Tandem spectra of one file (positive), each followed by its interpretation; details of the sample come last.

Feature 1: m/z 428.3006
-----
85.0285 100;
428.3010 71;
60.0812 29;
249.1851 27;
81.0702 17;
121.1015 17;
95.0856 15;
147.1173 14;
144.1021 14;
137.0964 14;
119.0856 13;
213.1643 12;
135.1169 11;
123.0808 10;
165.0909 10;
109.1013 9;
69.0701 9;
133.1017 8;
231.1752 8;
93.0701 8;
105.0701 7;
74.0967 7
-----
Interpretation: [M+H]+ of CAR 16:2;O2, C23H41NO6 (rule-based lipid annotation). Only the carbons, unsaturation and extra oxygens of the chain are known. Eluted at 4.0 min.
Peaks: 60.0812 C3H10N+; 69.0701 C5H9+; 74.0967 C4H12N+; 81.0702 C6H9+; 85.0285 C4H5O2+; 93.0701 C7H9+; 95.0856 C7H11+; 105.0701 C8H9+; 109.1013 C8H13+; 119.0856 C9H11+; 121.1015 C9H13+; 123.0808 C8H11O+; 133.1017 C10H13+; 135.1169 C10H15+; 137.0964 C9H13O+; 144.1021 C7H14NO2+; 147.1173 C11H15+; 165.0909 C10H13O2+; 213.1643 C16H21+; 231.1752 C16H23O+; 249.1851 C16H25O2+; 428.3010 C23H42NO6+ precursor

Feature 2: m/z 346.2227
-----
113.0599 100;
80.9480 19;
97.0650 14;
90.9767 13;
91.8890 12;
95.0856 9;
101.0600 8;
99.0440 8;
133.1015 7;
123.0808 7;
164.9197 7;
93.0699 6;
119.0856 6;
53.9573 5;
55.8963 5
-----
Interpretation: The ion is C17H32NO6+. Eluted at 4.3 min.
Peaks: 93.0699 C7H9+; 95.0856 C7H11+; 97.0650 C6H9O+; 99.0440 C5H7O2+; 101.0600 C5H9O2+; 113.0599 C6H9O2+; 119.0856 C9H11+; 123.0808 C8H11O+; 133.1015 C10H13+

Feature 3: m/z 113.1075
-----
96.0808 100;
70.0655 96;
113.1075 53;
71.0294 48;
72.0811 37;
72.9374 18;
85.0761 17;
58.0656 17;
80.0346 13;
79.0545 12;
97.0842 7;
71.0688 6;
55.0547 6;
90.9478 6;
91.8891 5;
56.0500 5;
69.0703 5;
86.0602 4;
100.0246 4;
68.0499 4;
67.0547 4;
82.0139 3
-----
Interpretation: The ion is C6H13N2+. Eluted at 3.9 min.
Peaks: 55.0547 C4H7+ (C2H6N2 lost); 56.0500 C3H6N+ (C3H7N lost); 58.0656 C3H8N+ (C3H5N lost); 69.0703 C5H9+ (CH4N2 lost); 70.0655 C4H8N+ (C2H5N lost); 72.0811 C4H10N+ (C2H3N lost); 85.0761 C4H9N2+ (C2H4 lost); 96.0808 C6H10N+ (NH3 lost); 113.1075 C6H13N2+ precursor

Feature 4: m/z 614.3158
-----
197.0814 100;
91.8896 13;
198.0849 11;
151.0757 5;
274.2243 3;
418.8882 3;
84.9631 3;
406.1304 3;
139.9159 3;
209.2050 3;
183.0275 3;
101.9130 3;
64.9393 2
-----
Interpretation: Not annotated. Eluted at 4.3 min.

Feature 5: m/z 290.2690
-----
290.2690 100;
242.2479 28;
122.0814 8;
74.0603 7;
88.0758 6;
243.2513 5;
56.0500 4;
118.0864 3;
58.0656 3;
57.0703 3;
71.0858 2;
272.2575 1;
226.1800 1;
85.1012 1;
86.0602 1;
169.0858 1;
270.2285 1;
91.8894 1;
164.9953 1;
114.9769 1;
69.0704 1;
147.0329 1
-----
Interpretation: The ion is C16H36NO3+. Eluted at 4.3 min.
Peaks: 56.0500 C3H6N+; 57.0703 C4H9+; 58.0656 C3H8N+; 71.0858 C5H11+; 74.0603 C3H8NO+; 85.1012 C6H13+; 86.0602 C4H8NO+; 88.0758 C4H10NO+; 118.0864 C5H12NO2+; 122.0814 C4H12NO3+; 242.2479 C15H32NO+ (CH4O2 lost); 290.2690 C16H36NO3+ precursor

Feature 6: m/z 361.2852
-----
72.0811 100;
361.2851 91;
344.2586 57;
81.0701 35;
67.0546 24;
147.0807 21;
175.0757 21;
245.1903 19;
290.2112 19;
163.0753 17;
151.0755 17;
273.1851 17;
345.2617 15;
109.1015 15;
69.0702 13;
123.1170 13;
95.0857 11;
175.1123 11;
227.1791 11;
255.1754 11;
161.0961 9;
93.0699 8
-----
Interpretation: The ion is C22H37N2O2+. Eluted at 3.9 min.
Peaks: 67.0546 C5H7+; 69.0702 C5H9+; 72.0811 C4H10N+; 81.0701 C6H9+; 93.0699 C7H9+; 95.0857 C7H11+; 109.1015 C8H13+; 123.1170 C9H15+; 147.0807 C10H11O+; 151.0755 C9H11O2+; 161.0961 C11H13O+; 163.0753 C10H11O2+; 175.0757 C11H11O2+; 175.1123 C12H15O+; 227.1791 C17H23+; 245.1903 C17H25O+; 273.1851 C18H25O2+ (C4H12N2 lost); 290.2112 C18H28NO2+ (C4H9N lost); 344.2586 C22H34NO2+ (NH3 lost); 361.2851 C22H37N2O2+ precursor

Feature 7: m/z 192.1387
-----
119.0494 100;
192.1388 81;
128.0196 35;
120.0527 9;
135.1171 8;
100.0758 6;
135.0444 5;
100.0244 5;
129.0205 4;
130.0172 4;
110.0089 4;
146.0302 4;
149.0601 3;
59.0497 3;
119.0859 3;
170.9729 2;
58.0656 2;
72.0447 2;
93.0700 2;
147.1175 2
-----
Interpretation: The ion is C12H18NO+. Eluted at 4.0 min.
Peaks: 100.0758 C5H10NO+ (C7H8 lost); 119.0494 C8H7O+ (C4H11N lost); 135.1171 C10H15+ (C2H3NO lost); 192.1388 C12H18NO+ precursor

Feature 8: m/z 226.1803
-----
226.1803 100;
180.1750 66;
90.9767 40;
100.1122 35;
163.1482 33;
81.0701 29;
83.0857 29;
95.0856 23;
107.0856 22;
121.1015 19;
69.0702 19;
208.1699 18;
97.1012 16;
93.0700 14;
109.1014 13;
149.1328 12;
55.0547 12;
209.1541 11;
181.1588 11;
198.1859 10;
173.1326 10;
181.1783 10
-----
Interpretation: The ion is C13H24NO2+. Eluted at 3.8 min.
Structure candidates, most likely first: 13-amino-13-oxotridecanoic acid, NC(=O)CCCCCCCCCCCC(=O)O as [M+H-H2O]+ (in silico) (9%); azacyclotetradecane-2,14-dione, O=C1CCCCCCCCCCCC(=O)N1 as [M+H]+ (3%); 12-(methylamino)-12-oxododecanoic acid, CNC(=O)CCCCCCCCCCC(=O)O as [M+H-H2O]+ (3%); something else (85%)
Peaks: 55.0547 C4H7+; 69.0702 C5H9+; 81.0701 C6H9+; 83.0857 C6H11+; 93.0700 C7H9+; 95.0856 C7H11+; 97.1012 C7H13+; 100.1122 C6H14N+; 107.0856 C8H11+; 109.1014 C8H13+; 121.1015 C9H13+; 149.1328 C11H17+ (C2H7NO2 lost); 163.1482 C12H19+ (CH5NO2 lost); 173.1326 C13H17+ (2 H2O + NH3 lost); 180.1750 C12H22N+ (CH2O2 lost); 181.1588 C12H21O+ (CH3NO lost); 198.1859 C12H24NO+ (CO lost); 208.1699 C13H22NO+ (H2O lost); 209.1541 C13H21O2+ (NH3 lost); 226.1803 C13H24NO2+ precursor

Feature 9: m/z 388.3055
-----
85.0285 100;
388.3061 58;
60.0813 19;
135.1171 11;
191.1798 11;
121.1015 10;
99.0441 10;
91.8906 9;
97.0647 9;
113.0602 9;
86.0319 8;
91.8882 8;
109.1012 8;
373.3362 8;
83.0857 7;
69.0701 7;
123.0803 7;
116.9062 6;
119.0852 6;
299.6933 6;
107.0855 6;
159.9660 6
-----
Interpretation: [M+H]+ of CAR 14:0;O, C21H41NO5 (rule-based lipid annotation). Eluted at 4.1 min.
Peaks: 60.0813 C3H10N+; 69.0701 C5H9+; 83.0857 C6H11+; 85.0285 C4H5O2+; 97.0647 C6H9O+; 99.0441 C5H7O2+; 107.0855 C8H11+; 109.1012 C8H13+; 113.0602 C6H9O2+; 119.0852 C9H11+; 121.1015 C9H13+; 123.0803 C8H11O+; 135.1171 C10H15+; 191.1798 C14H23+; 388.3061 C21H42NO5+ precursor

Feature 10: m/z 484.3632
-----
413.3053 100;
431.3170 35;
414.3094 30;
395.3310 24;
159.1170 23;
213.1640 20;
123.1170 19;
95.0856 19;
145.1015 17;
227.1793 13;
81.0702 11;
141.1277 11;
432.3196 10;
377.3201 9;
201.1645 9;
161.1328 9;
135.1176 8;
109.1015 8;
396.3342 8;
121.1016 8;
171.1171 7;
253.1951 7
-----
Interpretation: Ion C27H50NO6+, likely [M+NH4]+ of C27H46O6; structure open. Likely class: Steroids and steroid derivatives. Eluted at 4.3 min.
Structure candidates for C27H46O6 [M+NH4]+, most likely first: CC(CCC(O)C(C)C(=O)O)C1CCC2C3C(O)CC4CC(O)CCC4(C)C3CC(O)C12C (13%); CC(CCCC(C)(O)C(=O)O)C1CCC2C3C(O)CC4CC(O)CCC4(C)C3CC(O)C12C (11%); CC(CCC(O)C(C)C(=O)O)C1C(O)CC2C3C(O)CC4CC(O)CCC4(C)C3CCC21C (3%); something else (73%)
Peaks: 81.0702 C6H9+; 95.0856 C7H11+; 109.1015 C8H13+; 121.1016 C9H13+; 123.1170 C9H15+; 135.1176 C10H15+; 141.1277 C9H17O+; 145.1015 C11H13+; 159.1170 C12H15+; 161.1328 C12H17+; 171.1171 C13H15+; 201.1645 C15H21+; 213.1640 C16H21+; 227.1793 C17H23+; 253.1951 C19H25+; 413.3053 C27H41O3+ (H9NO3 lost); 431.3170 C27H43O4+ (2 H2O + NH3 lost)

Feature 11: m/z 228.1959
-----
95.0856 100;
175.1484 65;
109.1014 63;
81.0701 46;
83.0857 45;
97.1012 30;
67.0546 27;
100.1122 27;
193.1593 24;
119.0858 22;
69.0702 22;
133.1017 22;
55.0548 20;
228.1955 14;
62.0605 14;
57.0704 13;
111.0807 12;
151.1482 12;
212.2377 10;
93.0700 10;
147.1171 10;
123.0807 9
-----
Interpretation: The ion is C13H26NO2+. Likely class: Fatty Acyls. Eluted at 4.2 min.
Peaks: 55.0548 C4H7+; 57.0704 C4H9+; 62.0605 C2H8NO+; 67.0546 C5H7+; 69.0702 C5H9+; 81.0701 C6H9+; 83.0857 C6H11+; 93.0700 C7H9+; 95.0856 C7H11+; 97.1012 C7H13+; 100.1122 C6H14N+; 109.1014 C8H13+; 111.0807 C7H11O+; 119.0858 C9H11+; 123.0807 C8H11O+; 133.1017 C10H13+ (C3H13NO2 lost); 147.1171 C11H15+ (C2H11NO2 lost); 151.1482 C11H19+ (C2H7NO2 lost); 175.1484 C13H19+ (2 H2O + NH3 lost); 193.1593 C13H21O+ (H2O + NH3 lost); 228.1955 C13H26NO2+ precursor

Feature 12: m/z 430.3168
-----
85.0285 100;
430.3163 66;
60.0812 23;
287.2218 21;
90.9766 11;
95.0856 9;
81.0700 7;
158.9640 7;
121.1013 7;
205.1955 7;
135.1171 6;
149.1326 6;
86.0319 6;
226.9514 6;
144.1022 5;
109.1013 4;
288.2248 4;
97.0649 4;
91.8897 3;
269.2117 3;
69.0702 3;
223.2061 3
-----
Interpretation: [M+H]+ of CAR 16:1;O2, C23H43NO6 (rule-based lipid annotation). Only the carbons, unsaturation and extra oxygens of the chain are known. Eluted at 4.2 min.
Peaks: 60.0812 C3H10N+; 81.0700 C6H9+; 85.0285 C4H5O2+; 95.0856 C7H11+; 97.0649 C6H9O+; 109.1013 C8H13+; 121.1013 C9H13+; 135.1171 C10H15+; 144.1022 C7H14NO2+; 149.1326 C11H17+; 205.1955 C15H25+; 287.2218 C16H31O4+; 430.3163 C23H44NO6+ precursor

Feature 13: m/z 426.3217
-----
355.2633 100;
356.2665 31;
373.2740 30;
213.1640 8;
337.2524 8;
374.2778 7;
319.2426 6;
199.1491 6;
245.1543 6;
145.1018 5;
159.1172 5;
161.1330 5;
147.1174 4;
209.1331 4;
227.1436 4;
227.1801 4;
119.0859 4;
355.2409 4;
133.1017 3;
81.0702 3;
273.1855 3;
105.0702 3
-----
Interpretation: Putatively cholic acid (C24H40O5, [M+NH4]+): CC(CCC(=O)O)C1CCC2C3C(O)CC4CC(O)CCC4(C)C3CC(O)C12C. (Steroids and steroid derivatives). Eluted at 4.3 min.
Peaks: 81.0702 C6H9+; 105.0702 C8H9+; 119.0859 C9H11+; 133.1017 C10H13+; 145.1018 C11H13+; 147.1174 C11H15+; 159.1172 C12H15+; 161.1330 C12H17+; 199.1491 C15H19+; 209.1331 C16H17+; 213.1640 C16H21+; 227.1436 C16H19O+; 227.1801 C17H23+; 337.2524 C24H33O+ (H11NO4 lost); 355.2633 C24H35O2+ (H9NO3 lost); 373.2740 C24H37O3+ (2 H2O + NH3 lost)

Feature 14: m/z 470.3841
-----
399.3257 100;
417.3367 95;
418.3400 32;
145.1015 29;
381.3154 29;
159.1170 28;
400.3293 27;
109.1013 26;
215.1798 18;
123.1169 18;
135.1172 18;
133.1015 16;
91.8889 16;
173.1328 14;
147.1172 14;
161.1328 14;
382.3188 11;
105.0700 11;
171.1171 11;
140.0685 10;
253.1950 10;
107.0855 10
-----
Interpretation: Ion C27H52NO5+, likely [M+NH4]+ of C27H48O5; structure open. Eluted at 4.1 min.
Structure candidates for C27H48O5 [M+NH4]+, most likely first: 5beta-Bufol, CC(CCCC(C)(O)CO)C1CCC2C3C(O)CC4CC(O)CCC4(C)C3CC(O)C12C (14%); 5b-Cholestane-3a,7a,12a,24,25-pentol, CC(CCC(O)C(C)(C)O)C1CCC2C3C(O)CC4CC(O)CCC4(C)C3CC(O)C12C (8%); 5b-Cholestane-3a,7a,12a,23R,25-pentol, CC(CC(O)CC(C)(C)O)C1CCC2C3C(O)CC4CC(O)CCC4(C)C3CC(O)C12C (5%); 5beta-cholestane-3alpha,7alpha,12alpha,24,26-pentol, CC(CO)C(O)CCC(C)C1CCC2C3C(O)CC4CC(O)CCC4(C)C3CC(O)C12C (4%); something else (69%)
Peaks: 105.0700 C8H9+; 107.0855 C8H11+; 109.1013 C8H13+; 123.1169 C9H15+; 133.1015 C10H13+; 135.1172 C10H15+; 145.1015 C11H13+; 147.1172 C11H15+; 159.1170 C12H15+; 161.1328 C12H17+; 171.1171 C13H15+; 173.1328 C13H17+; 215.1798 C16H23+; 253.1950 C19H25+; 381.3154 C27H41O+ (H11NO4 lost); 399.3257 C27H43O2+ (H9NO3 lost); 417.3367 C27H45O3+ (2 H2O + NH3 lost)

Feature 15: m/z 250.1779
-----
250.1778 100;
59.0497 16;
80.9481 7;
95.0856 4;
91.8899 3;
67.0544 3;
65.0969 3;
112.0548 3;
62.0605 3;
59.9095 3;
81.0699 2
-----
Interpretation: The ion is C13H25NNaO2+. This ion alone may not settle the call. Eluted at 4.1 min.
Peaks: 59.0497 C3H7O+; 62.0605 C2H8NO+; 67.0544 C5H7+; 81.0699 C6H9+; 95.0856 C7H11+; 250.1778 C13H25NNaO2+ precursor

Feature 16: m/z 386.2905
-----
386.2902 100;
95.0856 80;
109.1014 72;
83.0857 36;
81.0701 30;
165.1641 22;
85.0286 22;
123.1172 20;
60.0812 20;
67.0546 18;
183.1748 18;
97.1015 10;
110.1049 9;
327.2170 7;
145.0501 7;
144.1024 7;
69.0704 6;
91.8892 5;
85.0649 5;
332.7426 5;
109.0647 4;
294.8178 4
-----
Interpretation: The ion is C21H40NO5+. Eluted at 4.3 min.
Peaks: 60.0812 C3H10N+; 67.0546 C5H7+; 69.0704 C5H9+; 81.0701 C6H9+; 83.0857 C6H11+; 85.0286 C4H5O2+; 85.0649 C5H9O+; 95.0856 C7H11+; 97.1015 C7H13+; 109.0647 C7H9O+; 109.1014 C8H13+; 123.1172 C9H15+; 144.1024 C7H14NO2+; 145.0501 C6H9O4+; 165.1641 C12H21+; 183.1748 C12H23O+; 327.2170 C18H31O5+ (C3H9N lost); 386.2902 C21H40NO5+ precursor

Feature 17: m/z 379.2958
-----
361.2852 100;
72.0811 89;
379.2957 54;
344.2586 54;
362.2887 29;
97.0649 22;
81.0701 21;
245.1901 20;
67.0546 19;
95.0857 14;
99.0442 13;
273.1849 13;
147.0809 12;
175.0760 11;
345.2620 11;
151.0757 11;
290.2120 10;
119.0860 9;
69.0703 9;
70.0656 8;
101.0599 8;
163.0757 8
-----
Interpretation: Ion C22H39N2O3+, likely [M+H]+ of C22H38N2O3; structure open. Eluted at 3.9 min.
Peaks: 67.0546 C5H7+; 69.0703 C5H9+; 70.0656 C4H8N+; 72.0811 C4H10N+; 81.0701 C6H9+; 95.0857 C7H11+; 97.0649 C6H9O+; 99.0442 C5H7O2+; 101.0599 C5H9O2+; 119.0860 C9H11+; 147.0809 C10H11O+; 151.0757 C9H11O2+; 163.0757 C10H11O2+; 175.0760 C11H11O2+; 245.1901 C17H25O+; 290.2120 C18H28NO2+ (C4H11NO lost); 344.2586 C22H34NO2+ (H2O + NH3 lost); 361.2852 C22H37N2O2+ (H2O lost); 379.2957 C22H39N2O3+ precursor

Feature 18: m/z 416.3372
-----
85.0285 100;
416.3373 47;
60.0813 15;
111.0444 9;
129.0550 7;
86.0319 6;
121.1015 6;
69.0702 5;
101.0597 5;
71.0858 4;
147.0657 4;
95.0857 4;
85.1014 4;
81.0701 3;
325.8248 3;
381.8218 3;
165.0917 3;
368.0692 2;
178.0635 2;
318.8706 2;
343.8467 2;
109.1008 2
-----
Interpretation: Fragments are those of a acylcarnitine. Mass fits CAR 16:0;O, C23H45NO5, as [M+H]+. Eluted at 4.2 min.
Peaks: 60.0813 C3H10N+; 69.0702 C5H9+; 71.0858 C5H11+; 85.0285 C4H5O2+; 101.0597 C5H9O2+; 111.0444 C6H7O2+; 121.1015 C9H13+; 129.0550 C6H9O3+; 147.0657 C6H11O4+; 416.3373 C23H46NO5+ precursor

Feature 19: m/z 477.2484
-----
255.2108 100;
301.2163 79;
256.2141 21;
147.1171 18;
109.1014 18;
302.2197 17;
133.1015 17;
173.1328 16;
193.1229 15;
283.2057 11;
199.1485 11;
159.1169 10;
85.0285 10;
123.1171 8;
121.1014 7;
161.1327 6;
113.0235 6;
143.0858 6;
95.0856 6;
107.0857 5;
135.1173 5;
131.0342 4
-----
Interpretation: The ion is C26H37O8+. Eluted at 4.0 min.
Peaks: 85.0285 C4H5O2+; 95.0856 C7H11+; 107.0857 C8H11+; 109.1014 C8H13+; 113.0235 C5H5O3+; 121.1014 C9H13+; 123.1171 C9H15+; 131.0342 C5H7O4+; 133.1015 C10H13+; 135.1173 C10H15+; 143.0858 C11H11+; 147.1171 C11H15+; 159.1169 C12H15+; 161.1327 C12H17+; 173.1328 C13H17+; 193.1229 C12H17O2+; 199.1485 C15H19+; 255.2108 C19H27+; 283.2057 C20H27O+; 301.2163 C20H29O2+

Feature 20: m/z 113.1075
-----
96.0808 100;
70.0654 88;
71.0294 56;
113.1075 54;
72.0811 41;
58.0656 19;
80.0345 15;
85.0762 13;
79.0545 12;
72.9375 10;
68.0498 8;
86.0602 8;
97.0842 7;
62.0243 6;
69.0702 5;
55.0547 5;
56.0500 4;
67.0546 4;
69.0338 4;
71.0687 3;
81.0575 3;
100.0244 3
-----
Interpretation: The ion is C6H13N2+. Eluted at 4.3 min.
Peaks: 55.0547 C4H7+ (C2H6N2 lost); 56.0500 C3H6N+ (C3H7N lost); 58.0656 C3H8N+ (C3H5N lost); 68.0498 C4H6N+ (C2H7N lost); 69.0702 C5H9+ (CH4N2 lost); 70.0654 C4H8N+ (C2H5N lost); 72.0811 C4H10N+ (C2H3N lost); 85.0762 C4H9N2+ (C2H4 lost); 96.0808 C6H10N+ (NH3 lost); 113.1075 C6H13N2+ precursor

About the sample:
Source: Mus musculus
Instrument: Q Exactive
Study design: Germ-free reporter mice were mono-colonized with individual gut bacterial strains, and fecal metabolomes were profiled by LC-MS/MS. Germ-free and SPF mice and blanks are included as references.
Sample metadata: treatment: mono-colonized with Lachnospiraceae sp; material: feces
Project: Mono-Colonized GF Reporter Mice
